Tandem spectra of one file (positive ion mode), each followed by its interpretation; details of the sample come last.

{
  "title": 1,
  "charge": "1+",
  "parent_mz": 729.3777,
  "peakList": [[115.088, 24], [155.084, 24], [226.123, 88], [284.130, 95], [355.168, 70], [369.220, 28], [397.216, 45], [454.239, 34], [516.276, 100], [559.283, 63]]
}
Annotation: Unknown. Retention 185 s.

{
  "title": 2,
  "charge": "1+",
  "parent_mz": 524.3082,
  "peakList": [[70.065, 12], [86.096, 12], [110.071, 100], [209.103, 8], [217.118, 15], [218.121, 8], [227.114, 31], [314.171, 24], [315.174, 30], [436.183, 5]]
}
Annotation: Ion C25H42N5O7+, likely [M+H]+ of C25H41N5O7; structure open. Estimated probability 0.96. Retention 186 s.
Structure candidates for C25H41N5O7 [M+H]+, most likely first: 13% CCC(C)C(NC(=O)C1CCCN1)C(=O)N1CCCC1C(=O)N1CCCC1C(=O)NC(C(=O)O)C(C)O (in silico) | 3% CCC(C)C(N)C(=O)N1CCCC1C(=O)N1CCCC1C(=O)N1CCCC1C(=O)NC(C(=O)O)C(C)O (in silico) | 84% other
Peaks: 314.171: C14H24N3O5+ | 227.114: C9H15N4O3+ | 217.118: C9H17N2O4+ | 209.103: C9H13N4O2+ | 110.071: C5H8N3+ | 86.096: C5H12N+ | 70.065: C4H8N+

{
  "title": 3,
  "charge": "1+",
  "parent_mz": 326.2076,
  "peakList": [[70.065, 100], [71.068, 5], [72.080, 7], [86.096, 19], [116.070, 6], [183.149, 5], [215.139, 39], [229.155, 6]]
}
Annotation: Ion C16H28N3O4+, likely [M+H]+ of C16H27N3O4; structure open. Estimated probability 0.95. Retention 188 s.
Structure candidates for C16H27N3O4 [M+H]+, most likely first: 15% Pro-Ile-Pro, CCC(C)C(NC(=O)C1CCCN1)C(=O)N1CCCC1C(=O)O | 8% Ile-Pro-Pro, CCC(C)C(N)C(=O)N1CCCC1C(=O)N1CCCC1C(=O)O | 7% Pro-Leu-Pro, CC(C)CC(NC(=O)C1CCCN1)C(=O)N1CCCC1C(=O)O | 70% other
Peaks: 229.155: C11H21N2O3+ | 215.139: C10H19N2O3+ | 183.149: C10H19N2O+ | 116.070: C5H10NO2+ | 86.096: C5H12N+ | 72.080: C4H10N+ | 70.065: C4H8N+

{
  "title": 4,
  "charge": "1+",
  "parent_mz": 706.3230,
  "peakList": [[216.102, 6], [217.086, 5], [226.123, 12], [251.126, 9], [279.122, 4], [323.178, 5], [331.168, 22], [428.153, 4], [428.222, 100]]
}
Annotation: Ion C32H48N7O9S+, likely [M+H]+ of C32H47N7O9S; structure open. Likely class: Polypeptides. Estimated probability 0.94. Retention 189 s.
Structure candidates for C32H47N7O9S [M+H]+, most likely first: 19% CSCCC(N)C(=O)NC(Cc1ccccc1)C(=O)N1CCCC1C(=O)N1CCCC1C(=O)NC(CCC(N)=O)C(=O)NC(CO)C(=O)O (in silico) | 81% other
Peaks: 251.126: C10H15N6O2+

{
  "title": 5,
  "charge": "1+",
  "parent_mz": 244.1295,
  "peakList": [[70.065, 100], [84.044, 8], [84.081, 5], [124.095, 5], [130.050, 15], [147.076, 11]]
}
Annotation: Composition C10H18N3O4+; not identified further. Likely class: Carboxylic acids and derivatives. Estimated probability 1.00. Retention 192 s.
Peaks: 147.076: C5H11N2O3+ | 130.050: C5H8NO3+ | 84.081: C5H10N+ | 84.044: C4H6NO+ | 70.065: C4H8N+

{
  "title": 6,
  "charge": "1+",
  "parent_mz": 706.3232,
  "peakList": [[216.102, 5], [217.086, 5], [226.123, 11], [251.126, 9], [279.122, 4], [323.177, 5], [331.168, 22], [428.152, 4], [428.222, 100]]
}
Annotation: Ion C32H48N7O9S+, likely [M+H]+ of C32H47N7O9S; structure open. Likely class: Polypeptides. Estimated probability 0.93. Retention 194 s.
Structure candidates for C32H47N7O9S [M+H]+, most likely first: 19% CSCCC(N)C(=O)NC(Cc1ccccc1)C(=O)N1CCCC1C(=O)N1CCCC1C(=O)NC(CCC(N)=O)C(=O)NC(CO)C(=O)O (in silico) | 81% other
Peaks: 279.122: C15H19O5+ | 251.126: C10H15N6O2+

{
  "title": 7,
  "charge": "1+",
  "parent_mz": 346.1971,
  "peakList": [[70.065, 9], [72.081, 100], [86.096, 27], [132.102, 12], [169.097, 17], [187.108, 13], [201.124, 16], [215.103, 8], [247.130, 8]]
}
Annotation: Ion C15H28N3O6+, likely [M+H]+ of C15H27N3O6; structure open. Estimated probability 0.99. Retention 196 s.
Structure candidates for C15H27N3O6 [M+H]+, most likely first: 9% Val-Asp-Ile, CCC(C)C(NC(=O)C(CC(=O)O)NC(=O)C(N)C(C)C)C(=O)O | 7% Val-Asp-Leu, CC(C)CC(NC(=O)C(CC(=O)O)NC(=O)C(N)C(C)C)C(=O)O | 84% other
Peaks: 247.130: C10H19N2O5+ | 215.103: C9H15N2O4+ | 201.124: C9H17N2O3+ | 187.108: C8H15N2O3+ | 169.097: C8H13N2O2+ | 132.102: C6H14NO2+ | 86.096: C5H12N+ | 72.081: C4H10N+ | 70.065: C4H8N+

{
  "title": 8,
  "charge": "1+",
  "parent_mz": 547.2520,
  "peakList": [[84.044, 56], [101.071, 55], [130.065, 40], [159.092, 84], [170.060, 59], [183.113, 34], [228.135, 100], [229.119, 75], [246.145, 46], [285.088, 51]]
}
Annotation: Ion C25H35N6O8+, likely [M+H]+ of C25H34N6O8; structure open. Likely class: Polypeptides. Estimated probability 0.99. Retention 198 s.
Structure candidates for C25H34N6O8 [M+H]+, most likely first: 22% CC(C)C(NC(=O)C(CCC(N)=O)NC(=O)C(CC(=O)O)NC(=O)C(N)Cc1c[nH]c2ccccc12)C(=O)O (in silico) | 78% other
Peaks: 246.145: C10H20N3O4+ | 228.135: C10H18N3O3+ | 183.113: C9H15N2O2+ | 170.060: C11H8NO+ | 159.092: C10H11N2+ | 130.065: C9H8N+ | 101.071: C4H9N2O+ | 84.044: C4H6NO+

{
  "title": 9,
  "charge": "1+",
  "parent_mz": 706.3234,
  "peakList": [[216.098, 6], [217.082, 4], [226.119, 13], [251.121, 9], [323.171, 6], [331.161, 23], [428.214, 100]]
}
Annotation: Ion C32H48N7O9S+, likely [M+H]+ of C32H47N7O9S; structure open. Estimated probability 0.94. Retention 198 s.
Structure candidates for C32H47N7O9S [M+H]+, most likely first: 19% CSCCC(N)C(=O)NC(Cc1ccccc1)C(=O)N1CCCC1C(=O)N1CCCC1C(=O)NC(CCC(N)=O)C(=O)NC(CO)C(=O)O (in silico) | 81% other
Peaks: 428.214: C18H30N5O7+ | 331.161: C13H23N4O6+ | 251.121: C13H19N2OS+ | 226.119: C10H16N3O3+ | 217.082: C8H13N2O5+ | 216.098: C8H14N3O4+

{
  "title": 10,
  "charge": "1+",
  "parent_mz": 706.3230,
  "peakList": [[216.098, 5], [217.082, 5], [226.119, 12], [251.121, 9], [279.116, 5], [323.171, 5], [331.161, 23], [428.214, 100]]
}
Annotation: Ion C32H48N7O9S+, likely [M+H]+ of C32H47N7O9S; structure open. Estimated probability 0.94. Retention 202 s.
Structure candidates for C32H47N7O9S [M+H]+, most likely first: 19% CSCCC(N)C(=O)NC(Cc1ccccc1)C(=O)N1CCCC1C(=O)N1CCCC1C(=O)NC(CCC(N)=O)C(=O)NC(CO)C(=O)O (in silico) | 81% other
Peaks: 428.214: C18H30N5O7+ | 331.161: C13H23N4O6+ | 251.121: C13H19N2OS+ | 226.119: C10H16N3O3+ | 217.082: C8H13N2O5+ | 216.098: C8H14N3O4+

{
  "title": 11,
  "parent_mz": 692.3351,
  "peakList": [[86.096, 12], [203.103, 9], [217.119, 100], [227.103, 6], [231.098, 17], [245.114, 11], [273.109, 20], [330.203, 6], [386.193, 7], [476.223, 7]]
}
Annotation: No confident match or formula. Retention 202 s.

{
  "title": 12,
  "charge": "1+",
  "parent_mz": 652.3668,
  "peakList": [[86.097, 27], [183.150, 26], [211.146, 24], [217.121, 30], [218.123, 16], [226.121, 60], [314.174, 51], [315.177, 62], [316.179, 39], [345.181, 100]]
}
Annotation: Ion C30H50N7O9+, likely [M+H]+ of C30H49N7O9; structure open. Estimated probability 0.95. Retention 205 s.
Peaks: 316.179: C18H24N2O3+• | 314.174: C19H24NO3+ | 217.121: C12H15N3O+• | 86.097: C5H12N+

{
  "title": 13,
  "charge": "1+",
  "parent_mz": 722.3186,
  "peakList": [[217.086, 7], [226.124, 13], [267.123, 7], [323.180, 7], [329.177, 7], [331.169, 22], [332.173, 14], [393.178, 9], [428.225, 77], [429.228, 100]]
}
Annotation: Not annotated. Retention 206 s.

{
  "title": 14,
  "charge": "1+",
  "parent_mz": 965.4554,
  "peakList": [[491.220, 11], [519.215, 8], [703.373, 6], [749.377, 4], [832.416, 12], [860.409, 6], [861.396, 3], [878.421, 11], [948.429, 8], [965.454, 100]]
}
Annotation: No annotation. Retention 207 s.

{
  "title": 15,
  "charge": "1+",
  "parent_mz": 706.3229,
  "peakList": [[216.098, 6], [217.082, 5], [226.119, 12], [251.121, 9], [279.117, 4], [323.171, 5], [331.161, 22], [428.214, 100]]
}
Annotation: Ion C32H48N7O9S+, likely [M+H]+ of C32H47N7O9S; structure open. Estimated probability 0.94. Retention 211 s.
Structure candidates for C32H47N7O9S [M+H]+, most likely first: 19% CSCCC(N)C(=O)NC(Cc1ccccc1)C(=O)N1CCCC1C(=O)N1CCCC1C(=O)NC(CCC(N)=O)C(=O)NC(CO)C(=O)O (in silico) | 81% other
Peaks: 428.214: C18H30N5O7+ | 331.161: C13H23N4O6+ | 251.121: C13H19N2OS+ | 226.119: C10H16N3O3+ | 217.082: C8H13N2O5+ | 216.098: C8H14N3O4+

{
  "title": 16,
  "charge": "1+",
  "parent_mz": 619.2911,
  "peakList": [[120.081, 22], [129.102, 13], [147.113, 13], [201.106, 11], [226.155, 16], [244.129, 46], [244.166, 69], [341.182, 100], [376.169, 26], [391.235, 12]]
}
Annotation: Ion C29H43N6O7S+, likely [M+H]+ of C29H42N6O7S; structure open. Estimated probability 0.98. Retention 211 s.
Structure candidates for C29H42N6O7S [M+H]+, most likely first: 21% CSCCC(N)C(=O)NC(Cc1ccccc1)C(=O)N1CCCC1C(=O)N1CCCC1C(=O)NC(CCC(N)=O)C(=O)O (in silico) | 79% other
Peaks: 391.235: C20H31N4O4+ | 341.182: C15H25N4O5+ | 244.166: C11H22N3O3+ | 244.129: C10H18N3O4+ | 226.155: C11H20N3O2+ | 201.106: C9H17N2OS+ | 147.113: C6H15N2O2+ | 129.102: C6H13N2O+ | 120.081: C8H10N+

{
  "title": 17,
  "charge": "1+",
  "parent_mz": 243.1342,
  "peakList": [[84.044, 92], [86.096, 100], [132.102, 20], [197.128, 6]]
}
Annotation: Composition C11H19N2O4+; not identified further. May be an in-source fragment. Estimated probability 1.00. Retention 216 s.
Peaks: 197.128: C10H17N2O2+ | 132.102: C6H14NO2+ | 86.096: C5H12N+ | 84.044: C4H6NO+

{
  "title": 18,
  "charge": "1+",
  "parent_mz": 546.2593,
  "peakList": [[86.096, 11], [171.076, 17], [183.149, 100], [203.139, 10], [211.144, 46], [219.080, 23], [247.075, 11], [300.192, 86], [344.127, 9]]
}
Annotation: Ion C23H40N5O8S+, likely [M+H]+ of C23H39N5O8S; structure open. Estimated probability 1.00. Retention 216 s.
Peaks: 344.127: C14H22N3O5S+ | 300.192: C14H26N3O4+ | 211.144: C11H19N2O2+ | 203.139: C9H19N2O3+ | 183.149: C10H19N2O+ | 171.076: C7H11N2O3+ | 86.096: C5H12N+

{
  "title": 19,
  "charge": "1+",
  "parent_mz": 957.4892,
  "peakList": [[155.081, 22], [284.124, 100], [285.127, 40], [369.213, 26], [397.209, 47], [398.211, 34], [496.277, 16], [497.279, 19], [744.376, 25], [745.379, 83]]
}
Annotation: No annotation. Retention 218 s.

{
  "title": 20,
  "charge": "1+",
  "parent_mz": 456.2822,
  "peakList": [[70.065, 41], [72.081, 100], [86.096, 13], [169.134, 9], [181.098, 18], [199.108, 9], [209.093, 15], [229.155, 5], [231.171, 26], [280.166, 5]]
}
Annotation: Composition C21H38N5O6+; not identified further. Estimated probability 0.94. Retention 220 s.
Peaks: 280.166: C14H22N3O3+ | 231.171: C11H23N2O3+ | 229.155: C11H21N2O3+ | 209.093: C10H13N2O3+ | 199.108: C9H15N2O3+ | 181.098: C9H13N2O2+ | 169.134: C9H17N2O+ | 86.096: C5H12N+ | 72.081: C4H10N+ | 70.065: C4H8N+

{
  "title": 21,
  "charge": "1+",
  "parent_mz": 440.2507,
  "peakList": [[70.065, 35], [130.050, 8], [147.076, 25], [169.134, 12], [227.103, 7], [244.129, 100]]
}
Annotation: Ion C20H34N5O6+, likely [M+H]+ of C20H33N5O6; structure open. Estimated probability 1.00. Retention 223 s.
Structure candidates for C20H33N5O6 [M+H]+, most likely first: 22% CC(C)C(NC(=O)C1CCCN1)C(=O)N1CCCC1C(=O)NC(CCC(N)=O)C(=O)O (in silico) | 78% other
Peaks: 244.129: C10H18N3O4+ | 227.103: C10H15N2O4+ | 169.134: C9H17N2O+ | 147.076: C5H11N2O3+ | 130.050: C5H8NO3+ | 70.065: C4H8N+

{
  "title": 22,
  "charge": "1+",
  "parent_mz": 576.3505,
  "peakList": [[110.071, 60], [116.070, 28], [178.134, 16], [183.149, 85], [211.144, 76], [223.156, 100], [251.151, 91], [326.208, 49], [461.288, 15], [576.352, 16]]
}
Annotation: Ion C28H46N7O6+, likely [M+H]+ of C28H45N7O6; structure open. Estimated probability 0.99. Retention 224 s.
Structure candidates for C28H45N7O6 [M+H]+, most likely first: 30% CC(C)CC(NC(=O)C1CCCN1C(=O)C(CC(C)C)NC(=O)C(N)Cc1cnc[nH]1)C(=O)N1CCCC1C(=O)O | 4% CC(C)CC(N)C(=O)NC(Cc1cnc[nH]1)C(=O)N1CCCC1C(=O)NC(CC(C)C)C(=O)N1CCCC1C(=O)O (in silico) | 66% other
Peaks: 576.352: C28H46N7O6+ precursor | 251.151: C12H19N4O2+ | 223.156: C11H19N4O+ | 211.144: C11H19N2O2+ | 183.149: C10H19N2O+ | 178.134: C10H16N3+ | 116.070: C5H10NO2+ | 110.071: C5H8N3+

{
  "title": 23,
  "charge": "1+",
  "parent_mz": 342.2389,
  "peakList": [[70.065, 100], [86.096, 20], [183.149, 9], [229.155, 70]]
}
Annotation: diprotin A, C17H31N3O4, [M+H]+, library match (level 2). SMILES CCC(C)C(N)C(=O)N1CCCC1C(=O)NC(C(=O)O)C(C)CC Isomers are not excluded. Retention 227 s.
Peaks: 229.155: C11H21N2O3+ | 183.149: C10H19N2O+ | 86.096: C5H12N+ | 70.065: C4H8N+

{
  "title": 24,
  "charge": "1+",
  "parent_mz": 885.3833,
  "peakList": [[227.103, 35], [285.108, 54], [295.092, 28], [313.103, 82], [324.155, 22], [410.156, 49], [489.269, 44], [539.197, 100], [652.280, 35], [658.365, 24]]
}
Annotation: No confident match or formula. Retention 228 s.

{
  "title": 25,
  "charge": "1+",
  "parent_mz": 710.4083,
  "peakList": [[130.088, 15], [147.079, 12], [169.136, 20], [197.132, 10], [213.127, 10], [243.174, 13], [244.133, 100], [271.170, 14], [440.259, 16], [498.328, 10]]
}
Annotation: Unknown. Retention 229 s.

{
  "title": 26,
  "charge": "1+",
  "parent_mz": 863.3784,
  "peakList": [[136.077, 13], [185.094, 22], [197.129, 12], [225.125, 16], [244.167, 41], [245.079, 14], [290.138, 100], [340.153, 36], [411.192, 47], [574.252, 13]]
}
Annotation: Unknown. Retention 230 s.

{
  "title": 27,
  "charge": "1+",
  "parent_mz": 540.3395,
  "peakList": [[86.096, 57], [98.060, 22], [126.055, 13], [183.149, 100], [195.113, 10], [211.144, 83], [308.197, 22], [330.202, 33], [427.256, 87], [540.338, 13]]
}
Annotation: Ion C26H46N5O7+, likely [M+H]+ of C26H45N5O7; structure open. Estimated probability 1.00. Retention 231 s.
Structure candidates for C26H45N5O7 [M+H]+, most likely first: 46% CCC(C)C(N)C(=O)N1CCCC1C(=O)N1CCCC1C(=O)NC(CC(C)C)C(=O)NC(C(=O)O)C(C)O | 4% CCC(C)C(N)C(=O)N1CCCC1C(=O)N1CCCC1C(=O)NC(C(=O)NC(C(=O)O)C(C)O)C(C)CC (in silico) | 3% CC(C)CC(N)C(=O)N1CCCC1C(=O)N1CCCC1C(=O)NC(CC(C)C)C(=O)NC(C(=O)O)C(C)O (in silico) | 47% other
Peaks: 540.338: C26H46N5O7+ precursor | 427.256: C20H35N4O6+ | 330.202: C15H28N3O5+ | 308.197: C16H26N3O3+ | 211.144: C11H19N2O2+ | 195.113: C10H15N2O2+ | 183.149: C10H19N2O+ | 126.055: C6H8NO2+ | 98.060: C5H8NO+ | 86.096: C5H12N+

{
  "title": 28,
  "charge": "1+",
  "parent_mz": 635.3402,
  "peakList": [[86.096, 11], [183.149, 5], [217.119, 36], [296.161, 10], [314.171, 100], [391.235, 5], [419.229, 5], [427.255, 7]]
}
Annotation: Ion C30H47N6O9+, likely [M+H]+ of C30H46N6O9; structure open. Estimated probability 0.94. Retention 231 s.
Structure candidates for C30H46N6O9 [M+H]+, most likely first: 13% CC(C)CC(NC(=O)C1CCCN1C(=O)C1CCC(=O)N1)C(=O)N1CCCC1C(=O)N1CCCC1C(=O)NC(C(=O)O)C(C)O (in silico) | 3% CCC(C)C(NC(=O)C1CCCN1C(=O)C1CCC(=O)N1)C(=O)N1CCCC1C(=O)N1CCCC1C(=O)NC(C(=O)O)C(C)O (in silico) | 84% other
Peaks: 427.255: C20H35N4O6+ | 391.235: C20H31N4O4+ | 314.171: C14H24N3O5+ | 296.161: C14H22N3O4+ | 183.149: C10H19N2O+ | 86.096: C5H12N+

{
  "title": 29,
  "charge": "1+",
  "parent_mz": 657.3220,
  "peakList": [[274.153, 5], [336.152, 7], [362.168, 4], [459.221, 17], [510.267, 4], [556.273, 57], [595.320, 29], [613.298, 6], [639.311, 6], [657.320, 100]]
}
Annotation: Ion C30H46N6NaO9+, likely [M+Na]+ of C30H46N6O9; structure open. Estimated probability 1.00. Retention 232 s.
Structure candidates for C30H46N6O9 [M+Na]+, most likely first: 13% CC(C)CC(NC(=O)C1CCCN1C(=O)C1CCC(=O)N1)C(=O)N1CCCC1C(=O)N1CCCC1C(=O)NC(C(=O)O)C(C)O (in silico) | 7% CCC(C)C(NC(=O)C1CCCN1C(=O)C1CCC(=O)N1)C(=O)N1CCCC1C(=O)N1CCCC1C(=O)NC(C(=O)O)C(C)O (in silico) | 80% other
Peaks: 657.320: C30H46N6NaO9+ precursor | 639.311: C30H44N6NaO8+ | 595.320: C29H44N6NaO6+ | 556.273: C26H39N5NaO7+ | 274.153: C13H21N3NaO2+

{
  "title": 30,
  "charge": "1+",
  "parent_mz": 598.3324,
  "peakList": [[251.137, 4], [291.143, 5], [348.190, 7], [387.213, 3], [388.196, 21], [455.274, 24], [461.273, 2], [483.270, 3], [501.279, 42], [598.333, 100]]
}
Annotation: Ion C28H45N7NaO6+, likely [M+Na]+ of C28H45N7O6; structure open. Estimated probability 0.99. Retention 234 s.
Structure candidates for C28H45N7O6 [M+Na]+, most likely first: 30% CC(C)CC(NC(=O)C1CCCN1C(=O)C(CC(C)C)NC(=O)C(N)Cc1cnc[nH]1)C(=O)N1CCCC1C(=O)O | 4% CCC(C)C(NC(=O)C1CCCN1C(=O)C(NC(=O)C(N)Cc1cnc[nH]1)C(C)CC)C(=O)N1CCCC1C(=O)O (in silico) | 66% other
Peaks: 598.333: C28H45N7NaO6+ precursor | 501.279: C23H38N6NaO5+ | 461.273: C22H38N4NaO5+ | 291.143: C12H20N4NaO3+ | 251.137: C11H20N2NaO3+

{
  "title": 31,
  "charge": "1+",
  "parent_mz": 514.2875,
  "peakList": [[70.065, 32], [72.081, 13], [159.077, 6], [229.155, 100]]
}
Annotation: Composition C23H40N5O8+; not identified further. Estimated probability 0.99. Retention 235 s.
Peaks: 229.155: C11H21N2O3+ | 159.077: C6H11N2O3+ | 72.081: C4H10N+ | 70.065: C4H8N+

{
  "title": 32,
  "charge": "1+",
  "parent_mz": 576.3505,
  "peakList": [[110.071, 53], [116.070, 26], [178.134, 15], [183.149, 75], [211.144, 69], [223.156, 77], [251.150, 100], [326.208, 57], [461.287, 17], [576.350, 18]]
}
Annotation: Ion C28H46N7O6+, likely [M+H]+ of C28H45N7O6; structure open. Estimated probability 0.99. Retention 236 s.
Structure candidates for C28H45N7O6 [M+H]+, most likely first: 30% CC(C)CC(NC(=O)C1CCCN1C(=O)C(CC(C)C)NC(=O)C(N)Cc1cnc[nH]1)C(=O)N1CCCC1C(=O)O | 4% CC(C)CC(N)C(=O)NC(Cc1cnc[nH]1)C(=O)N1CCCC1C(=O)NC(CC(C)C)C(=O)N1CCCC1C(=O)O (in silico) | 66% other
Peaks: 576.350: C28H46N7O6+ precursor | 461.287: C23H37N6O4+ | 251.150: C12H19N4O2+ | 223.156: C11H19N4O+ | 211.144: C11H19N2O2+ | 183.149: C10H19N2O+ | 178.134: C10H16N3+ | 116.070: C5H10NO2+ | 110.071: C5H8N3+

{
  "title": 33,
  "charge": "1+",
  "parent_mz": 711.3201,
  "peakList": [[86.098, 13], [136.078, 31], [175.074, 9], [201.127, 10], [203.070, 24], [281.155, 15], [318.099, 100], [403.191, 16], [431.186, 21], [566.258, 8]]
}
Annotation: No confident match or formula. Retention 239 s.

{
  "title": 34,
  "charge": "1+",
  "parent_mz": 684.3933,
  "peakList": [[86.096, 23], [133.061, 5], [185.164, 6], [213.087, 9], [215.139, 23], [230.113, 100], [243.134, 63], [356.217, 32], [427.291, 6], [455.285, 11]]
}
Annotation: Ion C31H54N7O10+, likely [M+H]+ of C31H53N7O10; structure open. Estimated probability 0.97. Retention 240 s.
Peaks: 356.217: C17H30N3O5+ | 243.134: C11H19N2O4+ | 230.113: C9H16N3O4+ | 215.139: C10H19N2O3+ | 213.087: C9H13N2O4+ | 185.164: C10H21N2O+ | 133.061: C4H9N2O3+ | 86.096: C5H12N+

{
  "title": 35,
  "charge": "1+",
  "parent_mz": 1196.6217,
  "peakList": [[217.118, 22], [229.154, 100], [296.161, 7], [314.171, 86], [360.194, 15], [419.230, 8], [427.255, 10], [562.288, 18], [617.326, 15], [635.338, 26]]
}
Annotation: No annotation. Retention 242 s.

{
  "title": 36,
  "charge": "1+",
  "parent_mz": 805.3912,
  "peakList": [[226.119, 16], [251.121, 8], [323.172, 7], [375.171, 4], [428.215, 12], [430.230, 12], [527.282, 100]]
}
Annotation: Ion C37H57N8O10S+, likely [M+H]+ of C37H56N8O10S; structure open. Estimated probability 0.92. Retention 243 s.
Structure candidates for C37H56N8O10S [M+H]+, most likely first: 19% CSCCC(N)C(=O)NC(Cc1ccccc1)C(=O)N1CCCC1C(=O)N1CCCC1C(=O)NC(CCC(N)=O)C(=O)NC(CO)C(=O)NC(C(=O)O)C(C)C (in silico) | 81% other
Peaks: 226.119: C10H16N3O3+

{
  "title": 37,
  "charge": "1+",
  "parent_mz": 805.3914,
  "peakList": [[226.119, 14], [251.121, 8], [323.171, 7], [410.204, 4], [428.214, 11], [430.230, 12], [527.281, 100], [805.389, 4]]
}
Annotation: Ion C37H57N8O10S+, likely [M+H]+ of C37H56N8O10S; structure open. Estimated probability 0.93. Retention 249 s.
Structure candidates for C37H56N8O10S [M+H]+, most likely first: 19% CSCCC(N)C(=O)NC(Cc1ccccc1)C(=O)N1CCCC1C(=O)N1CCCC1C(=O)NC(CCC(N)=O)C(=O)NC(CO)C(=O)NC(C(=O)O)C(C)C (in silico) | 81% other
Peaks: 805.389: C37H57N8O10S+ precursor | 410.204: C18H28N5O6+ | 226.119: C10H16N3O3+

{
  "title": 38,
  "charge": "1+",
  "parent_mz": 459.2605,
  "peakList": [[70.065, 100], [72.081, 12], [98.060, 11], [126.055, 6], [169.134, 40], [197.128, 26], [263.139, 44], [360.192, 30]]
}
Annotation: Ion C24H35N4O5+, likely [M+H]+ of C24H34N4O5; structure open. Estimated probability 0.99. Retention 252 s.
Structure candidates for C24H34N4O5 [M+H]+, most likely first: 22% CC(C)C(N)C(=O)N1CCCC1C(=O)N1CCCC1C(=O)NC(Cc1ccccc1)C(=O)O (in silico) | 78% other
Peaks: 360.192: C19H26N3O4+ | 263.139: C14H19N2O3+ | 197.128: C10H17N2O2+ | 169.134: C9H17N2O+ | 126.055: C6H8NO2+ | 98.060: C5H8NO+ | 72.081: C4H10N+ | 70.065: C4H8N+

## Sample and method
Organism or sample type: Escherichia coli
Acquired on: Orbitrap ID-X
This injection: extract: methanol pellet extraction; method: Orbitrap ID-X LC-MS/MS; medium: LB
Study: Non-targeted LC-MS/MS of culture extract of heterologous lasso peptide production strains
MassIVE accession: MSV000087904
